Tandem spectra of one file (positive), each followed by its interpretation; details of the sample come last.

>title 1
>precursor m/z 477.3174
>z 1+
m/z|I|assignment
104.105|0.182|C5H14NO+
116.054|0.150|C5H10NS+
120.084|0.203|C5H14NS+
166.085|0.258|C9H12NO2+
174.090|0.107|C11H12NO+
206.063|0.305|C11H12NOS+
207.068|0.134|
226.253|0.130|C15H32N+
267.217|0.205|C17H31S+
284.242|1.000|C17H34NS+
285.241|0.188|C17H33O3+
374.315|0.105|
375.306|0.108|
477.324|0.156|
//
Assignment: Likely formula C27H44N2O3S ([M+H]+, ion C27H45N2O3S+). Likely class: Carboxylic acids and derivatives. Eluted at 9.0 min.
Structure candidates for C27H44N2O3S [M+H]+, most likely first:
CCCCCCCCCCCCCCC1NC(C(=O)NC(Cc2ccccc2)C(=O)O)CS1 (in silico), p=0.18
not listed, p=0.82

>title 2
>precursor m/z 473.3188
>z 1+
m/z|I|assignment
93.062|0.029|
147.118|0.057|C11H15+
149.058|0.028|
159.084|0.028|
173.038|0.108|
173.117|0.047|
249.070|0.517|
250.072|0.055|
305.129|0.567|C17H22O3P+
306.139|0.161|
361.113|0.031|
361.194|1.000|C21H30O3P+
362.199|0.215|
417.259|0.101|C25H38O3P+ loss of C4H8
//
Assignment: Likely formula C29H45O3P ([M+H]+, ion C29H46O3P+). Likely class: Benzene and substituted derivatives. Eluted at 9.4 min.
Structure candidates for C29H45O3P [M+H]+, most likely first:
CC(C)(C)c1ccc(OP(C)(=O)Oc2ccc(C(C)(C)C)cc2C(C)(C)C)c(C(C)(C)C)c1, p=0.25
bis(2,4-ditert-butylphenyl) methyl phosphite, COP(Oc1ccc(C(C)(C)C)cc1C(C)(C)C)Oc1ccc(C(C)(C)C)cc1C(C)(C)C, p=0.14
Cc1cc(C(C)(C)C)c(OP(O)Oc2ccc(C(C)(C)C)cc2C(C)(C)C)c(C(C)(C)C)c1, p=0.11
not listed, p=0.50

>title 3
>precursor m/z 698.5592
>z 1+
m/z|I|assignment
123.052|0.060|
252.270|0.414|C17H34N+
253.264|0.092|
264.270|1.000|C18H34N+
265.273|0.494|
272.250|0.070|
282.262|0.084|
429.087|0.059|
506.491|0.083|C33H64NO2+
518.497|0.163|C34H64NO2+
519.493|0.117|C38H63+
520.509|0.126|C34H66NO2+
536.510|0.084|
698.554|0.062|C40H76NO8+ (precursor)
//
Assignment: Level 3: HexCer 18:1;O2/16:1 | C40H75NO8 | [M+H]+. Double-bond positions are not determined. Eluted at 10.4 min.

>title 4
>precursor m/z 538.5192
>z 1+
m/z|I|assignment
82.063|0.061|
252.272|0.044|
264.228|0.079|
264.268|1.000|C18H34N+
265.268|0.150|
282.280|0.116|C18H36NO+
283.282|0.087|
498.984|0.042|
//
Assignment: ceramide; Cer 18:1;O2/16:0; C34H67NO3; [M+H]+. Double-bond positions are not determined. Eluted at 12.0 min.

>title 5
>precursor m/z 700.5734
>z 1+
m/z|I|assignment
109.102|0.021|
121.100|0.032|
252.266|0.131|C17H34N+
253.273|0.038|
256.271|0.024|
264.268|1.000|C18H34N+
265.273|0.173|
266.279|0.030|
267.283|0.019|
282.280|0.113|C18H36NO+
502.501|0.025|
520.511|0.076|C34H66NO2+
521.515|0.020|
682.585|0.020|
//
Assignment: Level 3: HexCer 18:1;O2/16:0 | C40H77NO8 | [M+H]+. Double-bond positions are not determined. Eluted at 10.6 min.

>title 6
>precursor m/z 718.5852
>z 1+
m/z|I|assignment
256.264|0.173|C16H34NO+
264.271|0.346|C18H34N+
265.257|0.125|
282.283|0.761|
283.288|0.180|
300.289|0.766|C18H38NO2+
318.299|0.318|C18H40NO3+
520.511|0.117|C34H66NO2+
536.509|0.254|C34H66NO3+
537.507|0.152|C38H65O+
538.519|1.000|C34H68NO3+
539.530|0.460|
556.528|0.451|C34H70NO4+
557.536|0.196|
//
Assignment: Likely formula C40H79NO9 ([M+H]+, ion C40H80NO9+). Likely class: Fatty Acyls. Eluted at 10.1 min.

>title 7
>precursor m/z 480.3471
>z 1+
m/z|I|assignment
85.028|0.061|C4H5O2+
104.108|0.467|C5H14NO+
105.108|0.066|
125.000|0.381|C2H6O4P+
135.126|0.056|
168.010|0.061|
181.025|0.323|C5H10O5P+
184.071|1.000|C5H15NO4P+
185.077|0.056|
186.094|0.061|
225.038|0.058|
240.105|0.089|
296.914|0.057|
339.288|0.098|C21H39O3+
//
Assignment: Likely formula C24H50NO6P ([M+H]+, ion C24H51NO6P+). Likely class: Glycerophospholipids. Eluted at 8.6 min.

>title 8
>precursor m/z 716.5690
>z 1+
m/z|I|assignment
135.116|0.110|C10H15+
264.266|0.365|C18H34N+
272.258|0.294|C16H34NO2+
282.282|0.419|C18H36NO+
283.282|0.159|
300.293|0.205|
520.511|0.122|C34H66NO2+
536.504|1.000|C34H66NO3+
537.512|0.483|
538.519|0.307|C34H68NO3+
539.524|0.127|
554.510|0.357|C34H68NO4+
555.520|0.187|
556.531|0.271|C34H70NO4+
//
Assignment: Likely formula C40H77NO9 ([M+H]+, ion C40H78NO9+). Likely class: Sphingolipids. Eluted at 10.1 min.

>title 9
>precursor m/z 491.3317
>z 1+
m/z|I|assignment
95.083|0.091|
116.053|0.275|C5H10NS+
120.081|0.646|C8H10N+
121.082|0.148|
132.082|0.097|
166.088|0.140|
174.092|0.262|C11H12NO+
206.065|0.323|C11H12NOS+
240.266|0.313|C16H34N+
281.229|0.147|C18H33S+
298.257|1.000|C18H36NS+
299.261|0.377|
342.316|0.156|
388.329|0.150|
//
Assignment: Likely formula C28H46N2O3S ([M+H]+, ion C28H47N2O3S+). Likely class: Carboxylic acids and derivatives. Eluted at 9.1 min.
Structure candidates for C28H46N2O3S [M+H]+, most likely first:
CCCCCCCCCCCCCCCC1NC(C(=O)NC(Cc2ccccc2)C(=O)O)CS1 (in silico), p=0.19
not listed, p=0.81

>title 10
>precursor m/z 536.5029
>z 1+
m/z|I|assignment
82.066|0.013|
109.100|0.046|C8H13+
121.099|0.017|
135.113|0.016|
161.136|0.024|
250.251|0.123|C17H32N+
251.257|0.024|
256.260|0.012|
262.252|1.000|C18H32N+
263.257|0.225|
264.264|0.034|
280.264|0.180|C18H34NO+
281.266|0.030|
453.783|0.012|
//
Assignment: Likely formula C34H65NO3 ([M+H]+, ion C34H66NO3+). Likely class: Sphingolipids. Eluted at 11.0 min.

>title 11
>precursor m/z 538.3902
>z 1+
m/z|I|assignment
104.108|0.680|C5H14NO+
105.109|0.081|
123.114|0.072|
125.002|0.080|
155.012|0.087|
183.044|0.097|
184.074|1.000|
185.077|0.158|
193.888|0.071|
198.065|0.071|
366.371|0.185|C24H48NO+
367.381|0.109|
397.368|0.811|C25H49O3+
398.373|0.387|
//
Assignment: Best ion formula, uncertain: C27H57NO7P+. Likely class: Glycerophospholipids. Eluted at 8.8 min.

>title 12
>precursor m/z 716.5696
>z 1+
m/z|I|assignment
247.241|0.028|
252.269|0.188|C17H34N+
253.272|0.027|
264.268|1.000|C18H34N+
265.272|0.171|
266.280|0.029|
272.257|0.041|C16H34NO2+
282.279|0.106|C18H36NO+
506.496|0.048|C33H64NO2+
518.494|0.170|C34H64NO2+
519.499|0.072|
520.510|0.039|
536.504|0.090|C34H66NO3+
537.510|0.033|
//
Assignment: Likely formula C40H77NO9 ([M+H]+, ion C40H78NO9+). Likely class: Sphingolipids. Eluted at 10.3 min.

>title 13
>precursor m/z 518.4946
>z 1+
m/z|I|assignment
115.961|0.039|
147.126|0.040|
160.122|0.056|
165.126|0.037|
190.014|0.036|
250.256|0.125|
262.255|1.000|C18H32N+
263.261|0.224|
280.275|0.079|
476.363|0.042|
//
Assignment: Likely formula C34H65NO3 ([M+H-H2O]+, ion C34H64NO2+). Eluted at 11.0 min.

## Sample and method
Organism or sample type: Mus musculus
MS platform: maXis
Health: healthy
Material: stomach
Method: C18 reverse phase, ESI positive, maXis Impact HD
Background: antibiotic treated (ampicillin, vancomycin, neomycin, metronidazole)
Treatment: gavage of phenylalanocholic, leucocholic and tyrosocholic acid mix
Extract: methanol-water (7:3)
Study: Antibiotic Mice All Tissue
Accession: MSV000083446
